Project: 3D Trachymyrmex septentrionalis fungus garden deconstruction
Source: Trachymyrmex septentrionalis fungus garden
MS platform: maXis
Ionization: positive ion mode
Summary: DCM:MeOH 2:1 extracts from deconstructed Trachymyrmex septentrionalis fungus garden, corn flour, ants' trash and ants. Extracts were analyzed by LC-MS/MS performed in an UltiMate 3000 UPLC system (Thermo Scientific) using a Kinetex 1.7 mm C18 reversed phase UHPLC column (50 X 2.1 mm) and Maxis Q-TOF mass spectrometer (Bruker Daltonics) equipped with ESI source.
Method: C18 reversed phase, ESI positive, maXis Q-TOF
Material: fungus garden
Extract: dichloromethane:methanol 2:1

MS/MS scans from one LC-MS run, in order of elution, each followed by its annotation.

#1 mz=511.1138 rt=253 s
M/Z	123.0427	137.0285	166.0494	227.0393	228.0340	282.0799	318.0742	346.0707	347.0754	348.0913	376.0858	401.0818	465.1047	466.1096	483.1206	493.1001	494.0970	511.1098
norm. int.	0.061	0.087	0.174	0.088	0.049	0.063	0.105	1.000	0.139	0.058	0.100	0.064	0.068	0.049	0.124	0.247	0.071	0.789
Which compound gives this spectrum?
The ion is best explained as C21H16FN8O7+.
Peak assignments: 466.1096: C20H16N7O7+ (CFN lost); 483.1206: C20H16FN8O6+ (CO lost); 493.1001: C21H14FN8O6+ (H2O lost); 511.1098: C21H16FN8O7+ precursor

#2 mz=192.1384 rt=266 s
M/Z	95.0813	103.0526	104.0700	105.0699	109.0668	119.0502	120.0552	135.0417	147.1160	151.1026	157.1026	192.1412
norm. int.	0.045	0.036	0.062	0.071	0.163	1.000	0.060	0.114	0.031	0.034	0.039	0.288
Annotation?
The ion is C12H18NO+. Likely class: Benzene and substituted derivatives. (p = 1.00).
Peak assignments: 105.0699: C8H9+ (C4H9NO lost); 119.0502: C8H7O+ (C4H11N lost); 192.1412: C12H18NO+ precursor

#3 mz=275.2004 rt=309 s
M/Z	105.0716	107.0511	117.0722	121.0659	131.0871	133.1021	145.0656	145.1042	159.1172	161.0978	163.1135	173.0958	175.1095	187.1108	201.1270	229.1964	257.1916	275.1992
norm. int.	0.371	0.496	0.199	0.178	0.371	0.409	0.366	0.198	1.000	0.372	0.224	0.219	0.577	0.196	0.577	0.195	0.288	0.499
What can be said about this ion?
The ion is C18H27O2+. (p = 1.00).
Peak assignments: 121.0659: C8H9O+; 131.0871: C10H11+; 133.1021: C10H13+; 145.0656: C10H9O+; 159.1172: C12H15+; 173.0958: C12H13O+; 201.1270: C14H17O+ (C4H10O lost); 229.1964: C17H25+ (CH2O2 lost); 257.1916: C18H25O+ (H2O lost); 275.1992: C18H27O2+ precursor

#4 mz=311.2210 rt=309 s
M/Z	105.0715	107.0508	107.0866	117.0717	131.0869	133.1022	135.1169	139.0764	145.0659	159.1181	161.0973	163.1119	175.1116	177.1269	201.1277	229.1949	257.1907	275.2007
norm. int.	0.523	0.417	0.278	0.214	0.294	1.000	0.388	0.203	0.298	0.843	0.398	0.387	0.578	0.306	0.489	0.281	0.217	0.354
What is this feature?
The ion is C18H31O4+. (p = 1.00).
Peak assignments: 107.0866: C8H11+; 131.0869: C10H11+; 133.1022: C10H13+; 135.1169: C10H15+; 139.0764: C8H11O2+; 145.0659: C10H9O+; 159.1181: C12H15+; 161.0973: C11H13O+; 163.1119: C11H15O+; 177.1269: C12H17O+; 229.1949: C17H25+ (CH6O4 lost); 257.1907: C18H25O+ (3 H2O lost); 275.2007: C18H27O2+ (2 H2O lost)

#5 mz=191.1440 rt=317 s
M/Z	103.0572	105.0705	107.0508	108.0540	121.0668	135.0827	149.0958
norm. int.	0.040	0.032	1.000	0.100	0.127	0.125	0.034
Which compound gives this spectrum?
Unassigned.
